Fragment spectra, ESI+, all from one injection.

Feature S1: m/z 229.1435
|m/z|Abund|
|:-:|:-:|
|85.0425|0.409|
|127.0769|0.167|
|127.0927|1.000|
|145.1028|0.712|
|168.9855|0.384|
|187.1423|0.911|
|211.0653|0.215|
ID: Unassigned. Retention 139 s.

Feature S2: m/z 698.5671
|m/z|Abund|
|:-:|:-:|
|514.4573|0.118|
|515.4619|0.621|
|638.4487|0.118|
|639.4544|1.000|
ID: No annotation. Retention 309 s.

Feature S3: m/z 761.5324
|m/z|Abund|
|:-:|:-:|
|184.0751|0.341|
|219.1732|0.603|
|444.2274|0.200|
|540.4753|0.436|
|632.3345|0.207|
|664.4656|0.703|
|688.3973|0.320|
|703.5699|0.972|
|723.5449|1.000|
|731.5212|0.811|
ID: Unknown. Retention 317 s.

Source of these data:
Study organism: Homo sapiens
Title: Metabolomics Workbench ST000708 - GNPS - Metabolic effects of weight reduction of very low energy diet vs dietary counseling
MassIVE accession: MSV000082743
